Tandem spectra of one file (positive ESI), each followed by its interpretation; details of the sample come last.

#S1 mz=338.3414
338.3406 / 100 C22H44NO+ (precursor)
321.3143 / 47 C22H41O+
303.3040 / 41 C22H39+
254.2476 / 6 C16H32NO+
191.1789 / 6
184.1693 / 6 C11H22NO+
177.1632 / 8 C13H21+
170.1535 / 7 C10H20NO+
163.1481 / 10 C12H19+
156.1376 / 8 C9H18NO+
153.1274 / 7 C10H17O+
149.1320 / 18 C11H17+
142.1220 / 12 C8H16NO+
139.1113 / 10 C9H15O+
137.1318 / 8 C10H17+
135.1165 / 22 C10H15+
128.1066 / 15 C7H14NO+
125.1320 / 8 C9H17+
125.0959 / 7 C8H13O+
123.1166 / 11 C9H15+
121.1008 / 13 C9H13+
114.0908 / 18 C6H12NO+
111.1163 / 21 C8H15+
111.0802 / 7 C7H11O+
109.1010 / 16 C8H13+
107.0850 / 6 C8H11+
100.0751 / 11 C5H10NO+
97.1006 / 28 C7H13+
97.0641 / 8 C6H9O+
95.0851 / 18 C7H11+
85.1007 / 8 C6H13+
83.0850 / 22 C6H11+
81.0695 / 14 C6H9+
72.0803 / 7 C4H10N+
71.0852 / 8 C5H11+
69.0695 / 11 C5H9+
Annotation: Likely formula C22H43NO ([M+H]+, ion C22H44NO+). Retention time: 11.3 min.

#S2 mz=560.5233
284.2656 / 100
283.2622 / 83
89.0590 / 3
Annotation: No confident match or formula. Retention time: 11.6 min.

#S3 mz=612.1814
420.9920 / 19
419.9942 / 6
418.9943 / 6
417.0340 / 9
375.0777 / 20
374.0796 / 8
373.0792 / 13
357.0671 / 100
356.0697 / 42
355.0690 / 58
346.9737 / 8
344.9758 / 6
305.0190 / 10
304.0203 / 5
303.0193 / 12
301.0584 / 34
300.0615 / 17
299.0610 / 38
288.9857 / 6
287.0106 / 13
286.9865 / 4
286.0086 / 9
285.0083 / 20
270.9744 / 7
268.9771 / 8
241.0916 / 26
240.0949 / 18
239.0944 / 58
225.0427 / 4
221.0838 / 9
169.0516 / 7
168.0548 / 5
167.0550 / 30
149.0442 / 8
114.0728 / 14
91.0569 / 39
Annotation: No annotation. Retention time: 11.6 min.

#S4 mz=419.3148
264.0089 / 2
167.0334 / 9 C8H7O4+
149.0228 / 100 C8H5O3+
85.1007 / 30 C6H13+
71.0851 / 40 C5H11+
57.0696 / 8 C4H9+
Annotation: Formula C26H42O4 ([M+H]+), rings plus double bonds: 6. No structure assigned. Retention time: 11.7 min.

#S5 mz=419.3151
190.0495 / 2
167.0334 / 7 C8H7O4+
149.0229 / 100 C8H5O3+
85.1007 / 44 C6H13+
71.0852 / 59 C5H11+
57.0695 / 12 C4H9+
Annotation: The ion is best explained as C26H43O4+. Retention time: 11.7 min.

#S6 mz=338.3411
338.3407 / 100 C22H44NO+ (precursor)
322.3176 / 10
321.3141 / 42 C22H41O+
304.3072 / 11
303.3037 / 48 C22H39+
212.2003 / 7 C13H26NO+
198.1845 / 7 C12H24NO+
191.1789 / 7
184.1690 / 8 C11H22NO+
177.1633 / 10 C13H21+
170.1533 / 10 C10H20NO+
163.1476 / 13 C12H19+
156.1378 / 10 C9H18NO+
153.1269 / 7 C10H17O+
149.1320 / 21 C11H17+
142.1222 / 15 C8H16NO+
139.1112 / 10 C9H15O+
135.1163 / 22 C10H15+
128.1065 / 19 C7H14NO+
125.1319 / 10 C9H17+
125.0956 / 10 C8H13O+
123.1164 / 13 C9H15+
121.1007 / 15 C9H13+
114.0909 / 22 C6H12NO+
111.1163 / 24 C8H15+
111.0800 / 11 C7H11O+
109.1007 / 18 C8H13+
100.0752 / 13 C5H10NO+
97.1007 / 34 C7H13+
97.0643 / 9 C6H9O+
95.0850 / 21 C7H11+
85.1007 / 9 C6H13+
83.0850 / 26 C6H11+
81.0694 / 14 C6H9+
71.0851 / 10 C5H11+
69.0695 / 13 C5H9+
Annotation: Likely formula C22H43NO ([M+H]+, ion C22H44NO+). Retention time: 12.0 min.

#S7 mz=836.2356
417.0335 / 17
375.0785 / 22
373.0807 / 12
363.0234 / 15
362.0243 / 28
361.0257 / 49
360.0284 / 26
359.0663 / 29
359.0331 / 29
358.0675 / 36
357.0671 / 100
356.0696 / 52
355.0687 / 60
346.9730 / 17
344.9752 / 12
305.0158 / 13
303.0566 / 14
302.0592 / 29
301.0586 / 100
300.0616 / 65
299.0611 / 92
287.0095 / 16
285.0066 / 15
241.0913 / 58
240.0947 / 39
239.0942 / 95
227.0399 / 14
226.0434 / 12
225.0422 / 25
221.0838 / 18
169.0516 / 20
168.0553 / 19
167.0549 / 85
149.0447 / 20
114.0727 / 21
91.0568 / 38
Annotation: Unassigned. Retention time: 12.2 min.

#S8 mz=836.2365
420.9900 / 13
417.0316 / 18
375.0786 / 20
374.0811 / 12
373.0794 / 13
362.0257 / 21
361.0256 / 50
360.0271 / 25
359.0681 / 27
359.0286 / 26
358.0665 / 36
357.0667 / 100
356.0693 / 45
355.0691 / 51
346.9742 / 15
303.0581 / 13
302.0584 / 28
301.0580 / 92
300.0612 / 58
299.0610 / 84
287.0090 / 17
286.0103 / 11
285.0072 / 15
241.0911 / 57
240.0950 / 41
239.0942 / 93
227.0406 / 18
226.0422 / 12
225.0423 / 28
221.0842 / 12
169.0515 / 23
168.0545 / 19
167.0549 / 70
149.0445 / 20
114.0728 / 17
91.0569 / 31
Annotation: No confident match or formula. Retention time: 12.4 min.

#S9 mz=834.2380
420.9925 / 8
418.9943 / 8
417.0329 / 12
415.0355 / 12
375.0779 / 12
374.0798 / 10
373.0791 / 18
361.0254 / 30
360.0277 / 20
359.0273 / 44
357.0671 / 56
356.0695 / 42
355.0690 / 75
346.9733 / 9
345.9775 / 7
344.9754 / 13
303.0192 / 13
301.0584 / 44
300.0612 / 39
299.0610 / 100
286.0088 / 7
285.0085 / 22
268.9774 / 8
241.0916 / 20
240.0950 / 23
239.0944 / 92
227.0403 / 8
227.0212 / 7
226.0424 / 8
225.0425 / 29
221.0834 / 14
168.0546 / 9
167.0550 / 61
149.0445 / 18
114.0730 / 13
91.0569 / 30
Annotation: No confident match or formula. Retention time: 12.4 min.

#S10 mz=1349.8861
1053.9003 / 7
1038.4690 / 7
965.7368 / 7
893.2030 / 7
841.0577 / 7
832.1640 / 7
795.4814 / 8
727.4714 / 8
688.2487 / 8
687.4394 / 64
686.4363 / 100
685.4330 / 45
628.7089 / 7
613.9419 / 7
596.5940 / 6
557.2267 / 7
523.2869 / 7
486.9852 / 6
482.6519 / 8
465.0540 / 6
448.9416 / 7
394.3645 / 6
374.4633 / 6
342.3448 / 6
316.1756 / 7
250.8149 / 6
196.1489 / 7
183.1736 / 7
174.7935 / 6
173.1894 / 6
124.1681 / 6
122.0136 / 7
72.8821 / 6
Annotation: Unknown. Retention time: 12.6 min.

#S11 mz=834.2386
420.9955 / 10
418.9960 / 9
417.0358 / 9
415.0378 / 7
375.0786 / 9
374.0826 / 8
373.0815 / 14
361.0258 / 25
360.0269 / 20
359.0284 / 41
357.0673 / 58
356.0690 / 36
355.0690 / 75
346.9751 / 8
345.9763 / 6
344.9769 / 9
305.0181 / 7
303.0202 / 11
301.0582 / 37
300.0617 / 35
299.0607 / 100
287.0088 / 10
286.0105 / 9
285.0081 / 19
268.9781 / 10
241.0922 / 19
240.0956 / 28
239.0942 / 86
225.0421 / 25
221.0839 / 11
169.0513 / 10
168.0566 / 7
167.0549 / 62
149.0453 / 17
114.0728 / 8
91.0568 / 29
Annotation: Not annotated. Retention time: 12.8 min.

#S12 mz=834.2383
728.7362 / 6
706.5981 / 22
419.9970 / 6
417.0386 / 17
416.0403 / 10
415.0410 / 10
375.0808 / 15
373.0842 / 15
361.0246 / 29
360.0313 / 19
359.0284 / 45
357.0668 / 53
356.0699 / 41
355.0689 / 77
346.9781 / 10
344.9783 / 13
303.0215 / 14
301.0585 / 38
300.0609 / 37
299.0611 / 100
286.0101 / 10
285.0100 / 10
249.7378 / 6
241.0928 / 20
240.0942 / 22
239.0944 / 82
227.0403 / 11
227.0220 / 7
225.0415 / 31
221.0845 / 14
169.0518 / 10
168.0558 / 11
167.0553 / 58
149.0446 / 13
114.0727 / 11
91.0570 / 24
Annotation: Not annotated. Retention time: 13.1 min.

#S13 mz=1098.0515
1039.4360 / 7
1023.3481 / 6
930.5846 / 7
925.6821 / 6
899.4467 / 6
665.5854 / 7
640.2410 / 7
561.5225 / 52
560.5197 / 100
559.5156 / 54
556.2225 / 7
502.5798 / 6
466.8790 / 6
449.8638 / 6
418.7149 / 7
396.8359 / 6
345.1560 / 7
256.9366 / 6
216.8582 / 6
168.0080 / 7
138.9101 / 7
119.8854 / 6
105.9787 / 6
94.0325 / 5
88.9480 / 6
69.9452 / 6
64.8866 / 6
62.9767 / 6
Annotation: No confident match or formula. Retention time: 13.2 min.

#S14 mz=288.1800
288.1809 / 7 C14H26NO5+ (precursor)
282.8834 / 2
256.1531 / 59 C13H22NO4+
246.1126 / 3
228.1581 / 16 C12H22NO3+
224.1272 / 90 C12H18NO3+
206.1164 / 32 C12H16NO2+
200.8611 / 2
196.9790 / 2
180.1379 / 6 C11H18NO+
161.0807 / 5 C7H13O4+
146.1170 / 20 C7H16NO2+
143.0701 / 6 C7H11O3+
133.9206 / 2
129.0903 / 25 C7H13O2+
129.0540 / 8 C6H9O3+
115.0750 / 5 C6H11O2+
114.0907 / 100 C6H12NO+
111.0440 / 4
96.0802 / 23 C6H10N+
72.9894 / 2
69.0698 / 2
57.9330 / 2
Annotation: Likely formula C14H25NO5 ([M+H]+, ion C14H26NO5+). Retention time: 14.3 min.
Chance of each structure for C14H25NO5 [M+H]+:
- 0.10 COC(=O)CCCCCNC(=O)CCCCCC(=O)O (in silico)
- 0.05 COC(=O)CCCCCNC(=O)CCCCC(=O)OC (in silico)
- 0.85 other

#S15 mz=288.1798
288.1813 / 9 C14H26NO5+ (precursor)
256.1539 / 52 C13H22NO4+
242.1391 / 4
228.1589 / 15 C12H22NO3+
226.8941 / 3
224.8713 / 4
224.1273 / 88 C12H18NO3+
206.1168 / 33 C12H16NO2+
205.7917 / 3
189.0540 / 3
180.1385 / 7 C11H18NO+
178.1226 / 5 C11H16NO+
178.0703 / 3
161.0808 / 9 C7H13O4+
158.1588 / 3
146.1167 / 18 C7H16NO2+
143.0704 / 5 C7H11O3+
141.1165 / 3
129.0904 / 25 C7H13O2+
129.0548 / 7 C6H9O3+
115.0753 / 5 C6H11O2+
114.0908 / 100 C6H12NO+
111.0434 / 2
100.9184 / 3
97.0649 / 3
96.0801 / 20 C6H10N+
60.0735 / 2
Annotation: Likely formula C14H25NO5 ([M+H]+, ion C14H26NO5+). Class: Fatty Acyls. Retention time: 14.3 min.
Chance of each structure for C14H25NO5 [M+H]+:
- 0.10 COC(=O)CCCCCNC(=O)CCCCCC(=O)O (in silico)
- 0.05 COC(=O)CCCCCNC(=O)CCCCC(=O)OC (in silico)
- 0.85 other

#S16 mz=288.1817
256.1532 / 59 C13H22NO4+
228.1589 / 14 C12H22NO3+
224.1273 / 91 C12H18NO3+
220.2466 / 4
206.1167 / 27 C12H16NO2+
161.0803 / 7 C7H13O4+
146.1173 / 17 C7H16NO2+
143.0701 / 6 C7H11O3+
137.8333 / 4
129.0902 / 24 C7H13O2+
129.0539 / 11 C6H9O3+
122.1550 / 4
114.0907 / 100 C6H12NO+
111.0436 / 4 C6H7O2+
96.0801 / 17 C6H10N+
96.0295 / 4
86.8719 / 4
81.0798 / 4
Annotation: Likely formula C14H25NO5 ([M+H]+, ion C14H26NO5+). Retention time: 14.6 min.
Chance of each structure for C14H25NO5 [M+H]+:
- 0.10 COC(=O)CCCCCNC(=O)CCCCCC(=O)O (in silico)
- 0.05 COC(=O)CCCCCNC(=O)CCCCC(=O)OC (in silico)
- 0.85 other

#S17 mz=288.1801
256.1533 / 50 C13H22NO4+
242.1395 / 5
236.8774 / 4
228.1597 / 15
224.1274 / 79 C12H18NO3+
206.1173 / 31 C12H16NO2+
185.9185 / 4
180.1388 / 6
161.0807 / 8 C7H13O4+
146.1165 / 14 C7H16NO2+
143.0703 / 7 C7H11O3+
139.8699 / 3
129.0907 / 21 C7H13O2+
129.0547 / 12 C6H9O3+
124.0237 / 3
114.0908 / 100 C6H12NO+
96.0802 / 16 C6H10N+
82.8969 / 3
Annotation: Likely formula C14H25NO5 ([M+H]+, ion C14H26NO5+). Class: Fatty Acyls. Retention time: 14.6 min.
Chance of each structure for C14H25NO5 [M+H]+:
- 0.10 COC(=O)CCCCCNC(=O)CCCCCC(=O)O (in silico)
- 0.05 COC(=O)CCCCCNC(=O)CCCCC(=O)OC (in silico)
- 0.85 other

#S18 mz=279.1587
279.1603 / 31 C16H23O4+ (precursor)
264.1328 / 11
255.8790 / 13
241.2751 / 14
219.1007 / 19 C13H15O3+
149.9392 / 12
149.0228 / 100 C8H5O3+
143.0173 / 12
141.8484 / 13
119.8837 / 12
91.9477 / 13
84.0732 / 11
70.0041 / 11
68.8810 / 11
Annotation: Ion formula C16H23O4+; adduct and structure open. Retention time: 14.7 min.
Chance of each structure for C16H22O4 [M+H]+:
- 0.15 Octyl hydrogen phthalate, CCCCCCCCOC(=O)c1ccccc1C(=O)O
- 0.06 Diisobutyl phthalate, CC(C)COC(=O)c1ccccc1C(=O)OCC(C)C
- 0.05 Dibutyl phthalate, CCCCOC(=O)c1ccccc1C(=O)OCCCC
- 0.04 2-Methyl butyl propyl phthalate, CCCOC(=O)c1ccccc1C(=O)OCC(C)CC
- 0.70 other

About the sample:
Source given for the study: environmental samples
MS platform: Q Exactive
Study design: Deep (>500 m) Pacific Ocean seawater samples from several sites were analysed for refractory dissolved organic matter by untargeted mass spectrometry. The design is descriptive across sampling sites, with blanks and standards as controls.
Run details: setting: Eastern Tropical North Pacific, deep water (>500 m); material: deep seawater dissolved organic matter
Dataset: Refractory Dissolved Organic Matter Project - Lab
